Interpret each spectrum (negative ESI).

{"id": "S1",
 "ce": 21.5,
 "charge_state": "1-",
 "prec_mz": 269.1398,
 "msms": {"225.1492": [9999, "C13H21O3- (loss of CO2)"], "269.1395": [6606, "C14H21O5- precursor"], "129.0181": 1537, "233.0667": 1175, "92.9266": 794, "251.1287": [761, "C14H19O4- (loss of H2O)"], "211.0174": 591, "191.0192": 572, "152.8823": 541, "173.0081": 534, "94.9238": 521, "99.0072": 399, "150.8854": 322, "210.8414": 240}}
Ion C14H21O5-, likely [M-H]- of C14H22O5; structure open. Retention time: 0.9 min.

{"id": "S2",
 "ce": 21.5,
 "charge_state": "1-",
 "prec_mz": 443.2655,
 "msms": {"305.2123": [9999, "C19H29O3-"], "163.0325": 4260, "379.2492": [3957, "C22H35O5- (loss of CH2O2 + H2O)"], "397.0379": 2268, "112.9842": 1706, "323.2228": [1662, "C19H31O4-"], "260.9236": 1506, "165.9781": 1141, "262.9207": 1134, "180.8611": 1069, "178.8643": 968, "396.7874": 936, "170.8323": 878, "407.1638": 840, "136.8710": 778, "270.9525": 758, "134.8740": 668, "397.2588": [624, "C22H37O6- (loss of CH2O2)"], "226.9621": 485, "168.8353": 425, "396.9303": 329, "398.0413": 244, "165.0280": 221}}
Composition C23H39O8-; not identified further. Retention time: 1.0 min.

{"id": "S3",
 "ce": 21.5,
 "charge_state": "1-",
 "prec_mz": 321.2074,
 "msms": {"303.1967": [9999, "C19H27O3- (loss of H2O)"], "321.2071": [6479, "C19H29O4- precursor"], "259.2068": [1565, "C18H27O- (loss of CH2O3)"], "165.9781": 732, "163.0325": 486, "237.1495": [406, "C14H21O3- (loss of C5H8O)"], "230.9578": 206, "166.9815": 203}}
Composition C19H29O4-; not identified further. Retention time: 1.1 min.

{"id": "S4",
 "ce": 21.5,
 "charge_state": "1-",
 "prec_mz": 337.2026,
 "msms": {"337.2019": [9999, "C19H29O5- precursor"], "319.1919": [6020, "C19H27O4- (loss of H2O)"], "309.0818": 2617, "293.2123": [2140, "C18H29O3- (loss of CO2)"], "235.1337": [1443, "C14H19O3-"], "251.1286": [1211, "C14H19O4- (loss of C5H10O)"], "167.1068": [942, "C10H15O2-"], "68.9683": 792, "319.2273": 724, "163.0325": 585, "253.1442": [554, "C14H21O4- (loss of C5H8O)"], "171.1017": [553, "C9H15O3-"], "125.0960": 537, "157.0858": 530, "150.0009": 516, "301.1813": [451, "C19H25O3- (loss of 2 H2O)"], "68.9726": 398, "165.0912": [323, "C10H13O2-"], "151.0043": 305, "265.1447": [284, "C15H21O4- (loss of C4H8O)"], "275.2020": 226, "178.0992": 222, "183.1015": 217, "165.9780": 181, "182.8584": 179, "134.0059": 170, "239.1288": 162, "257.1909": 159, "166.9810": 157, "275.0939": 143, "135.0089": 134, "187.0965": 133, "223.0972": 130, "101.0594": 125}}
Ion C19H29O5-, likely [M-H]- of C19H30O5; structure open. Retention time: 1.2 min.

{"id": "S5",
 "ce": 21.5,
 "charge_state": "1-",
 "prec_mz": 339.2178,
 "msms": {"321.2072": [9999, "C19H29O4- (loss of H2O)"], "339.2172": [4067, "C19H31O5- precursor"], "171.1017": [1633, "C9H15O3-"], "237.1493": [1461, "C14H21O3-"], "163.0326": 873, "167.1067": 703, "253.1443": [642, "C14H21O4- (loss of C5H10O)"], "303.1968": [546, "C19H27O3- (loss of 2 H2O)"], "211.1333": 246, "125.0959": 228, "157.0859": 226}}
Ion C19H31O5-, likely [M-H]- of C19H32O5; structure open. Retention time: 1.3 min.

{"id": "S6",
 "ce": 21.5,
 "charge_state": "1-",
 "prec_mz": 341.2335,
 "msms": {"227.1285": [9999, "C12H19O4-"], "323.2227": [612, "C19H31O4- (loss of H2O)"], "305.2119": [567, "C19H29O3- (loss of 2 H2O)"], "113.0959": 335, "162.0247": 318, "163.0324": 207}}
Composition C19H33O5-; not identified further. Retention time: 1.5 min.

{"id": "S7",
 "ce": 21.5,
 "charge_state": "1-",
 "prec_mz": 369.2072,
 "msms": {"369.2065": [9999, "C23H29O4- precursor"], "354.1840": [663, "C22H26O4-•"], "351.1960": [294, "C23H27O3- (loss of H2O)"], "163.0324": 178, "312.1353": 130, "305.2130": 123, "177.0916": [100, "C11H13O2-"], "179.1069": [94, "C11H15O2-"], "323.2246": 66}}
Ion C23H29O4-, likely [M-H]- of C23H30O4; structure open. Retention time: 2.3 min.

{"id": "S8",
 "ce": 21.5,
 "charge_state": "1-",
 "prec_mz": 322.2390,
 "msms": {"304.2288": [9999, "C19H30NO2- (loss of H2O)"], "322.2406": [4477, "C19H32NO3- precursor"], "305.2116": [964, "C19H29O3- (loss of NH3)"], "304.2006": 709, "236.1661": [476, "C14H22NO2- (loss of C5H10O)"], "87.0321": 300, "193.1796": 294, "196.8965": 282}}
Ion formula probably C19H32NO3-. Retention time: 2.3 min.

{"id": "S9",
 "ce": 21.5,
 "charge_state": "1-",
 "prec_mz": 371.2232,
 "msms": {"371.2226": [9999, "C23H31O4- precursor"], "195.1020": [5795, "C11H15O3-"], "353.2126": [2478, "C23H29O3- (loss of H2O)"], "217.1229": [2001, "C14H17O2-"], "329.2134": 1875, "327.2336": [1329, "C22H31O2- (loss of CO2)"], "325.2174": [1078, "C22H29O2- (loss of CH2O2)"], "153.0911": 831, "163.0328": 812, "311.2022": [738, "C21H27O2- (loss of C2H4O2)"], "163.1116": 493, "313.1818": [324, "C20H25O3- (loss of C3H6O)"], "59.0124": 278, "207.1019": [234, "C12H15O3-"], "343.2284": 211, "177.0909": 183, "149.0958": 177, "225.1712": 175, "239.2577": 162, "217.0771": 160, "285.3203": 156}}
Composition C23H31O4-; not identified further. Retention time: 2.8 min.

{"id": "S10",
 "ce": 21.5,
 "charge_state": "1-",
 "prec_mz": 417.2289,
 "msms": {"371.2227": [9999, "C23H31O4- (loss of CH2O2)"], "163.0326": 2883, "199.8506": 1391, "217.1228": [1153, "C14H17O2-"], "200.8582": 882, "245.0740": 491, "195.1028": 322, "325.2163": 287, "153.0911": 255, "162.0241": 209}}
Composition C24H33O6-; not identified further. Retention time: 2.9 min.

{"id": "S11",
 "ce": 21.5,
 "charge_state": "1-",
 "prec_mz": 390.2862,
 "msms": {"344.2805": [9999, "C19H38NO4- (loss of CH2O2)"], "100.0389": 1172, "163.0323": 381, "88.0390": 370, "316.2842": 220, "52.9818": 218, "330.1376": 210}}
Composition C20H40NO6-; not identified further. Retention time: 3.0 min.

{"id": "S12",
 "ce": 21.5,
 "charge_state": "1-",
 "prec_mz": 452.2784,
 "msms": {"255.2329": [9999, "C16H31O2-"], "452.2784": [8798, "C21H43NO7P- precursor"], "196.0374": [871, "C5H11NO5P-"], "69.0373": 276, "214.0483": 274}}
lysophosphatidylethanolamine; LPE 16:0; C21H44NO7P; [M-H]-. The spectrum gives chain length, not branching or attachment site. Retention time: 3.2 min.

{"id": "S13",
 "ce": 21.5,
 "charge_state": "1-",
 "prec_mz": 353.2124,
 "msms": {"353.2124": [9999, "C23H29O3- precursor"], "177.0924": [78, "C11H13O2-"], "163.1133": [68, "C11H15O-"]}}
Ion C23H29O3-, likely [M-H]- of C23H30O3; structure open. Retention time: 3.3 min.
Chance of each structure for C23H30O3 [M-H]-: Cc1cc(Cc2cc(C)cc(C(C)(C)C=O)c2O)c(O)c(C(C)(C)C)c1 (in silico): 0.10; Cc1cc(C(C)(C)C)cc(Cc2cc(C(C)(C)C)cc(C=O)c2O)c1O: 0.09; Cc1cc(Cc2cc(C=O)cc(C(C)(C)C)c2O)c(O)c(C(C)(C)C)c1 (in silico): 0.04; bis(3-tert-butyl-2-hydroxy-5-methylphenyl)methanone, Cc1cc(C(=O)c2cc(C)cc(C(C)(C)C)c2O)c(O)c(C(C)(C)C)c1: 0.03; other: 0.74

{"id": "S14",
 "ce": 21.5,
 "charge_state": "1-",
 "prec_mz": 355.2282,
 "msms": {"355.2280": [9999, "C23H31O3- precursor"], "340.2045": [4216, "C22H28O3-•"], "298.1575": [2658, "C19H22O3-•"], "337.2175": [1587, "C23H29O2- (loss of H2O)"], "179.1068": [1477, "C11H15O2-"], "191.1069": [268, "C12H15O2-"], "163.1113": 141, "178.0991": 123}}
Composition C23H31O3-; not identified further. Retention time: 3.5 min.

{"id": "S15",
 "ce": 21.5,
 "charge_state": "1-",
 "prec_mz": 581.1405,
 "msms": {"239.0598": [9999, "C8H15O6S-"], "223.0278": 8891, "91.0206": [8544, "C3H4FO2-"], "165.0399": 4023, "243.0593": 3098, "163.0326": [2126, "C8H7N2S-"], "297.0463": 1356, "158.9744": 1094, "531.6224": 765, "437.1576": [632, "C21H21N6O5-"], "432.6825": 598, "130.8614": 566, "109.9714": 561, "68.9053": 543}}
C22H26FN8O6S2- fits the precursor and fragments; [M-H]- of C22H27FN8O6S2. Structure not assigned. Retention time: 5.2 min.

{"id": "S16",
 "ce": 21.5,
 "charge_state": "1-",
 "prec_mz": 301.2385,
 "msms": {"255.2328": [9999, "C16H31O2- (loss of CH2O2)"], "199.8509": 1532, "215.8452": 879, "243.8250": 831, "242.8232": 741, "260.8718": 684, "163.0331": 641, "204.2139": 544, "61.0275": 524, "50.9498": 467}}
Composition C17H33O4-; not identified further. Retention time: 6.8 min.

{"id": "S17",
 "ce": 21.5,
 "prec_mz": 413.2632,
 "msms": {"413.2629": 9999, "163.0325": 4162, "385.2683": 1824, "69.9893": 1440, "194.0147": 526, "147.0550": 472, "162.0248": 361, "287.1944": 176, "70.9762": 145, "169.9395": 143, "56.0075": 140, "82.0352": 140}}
Unknown. Retention time: 7.5 min.

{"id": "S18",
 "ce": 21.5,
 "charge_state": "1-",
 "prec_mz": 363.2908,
 "msms": {"317.2850": [9999, "C22H37O- (loss of CH2O2)"], "317.3240": 232, "196.9425": 225, "317.2460": 224}}
Composition C23H39O3-; not identified further. Retention time: 8.1 min.

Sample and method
Sample origin: Solanum lycopersicum
Mass spectrometer: Thermo Q Exactive Plus Orbitrap
Method: C30 reversed phase, negative mode
Material: roots
Strain: Moneymaker
Treatment: control (no waterlogging)
Extract: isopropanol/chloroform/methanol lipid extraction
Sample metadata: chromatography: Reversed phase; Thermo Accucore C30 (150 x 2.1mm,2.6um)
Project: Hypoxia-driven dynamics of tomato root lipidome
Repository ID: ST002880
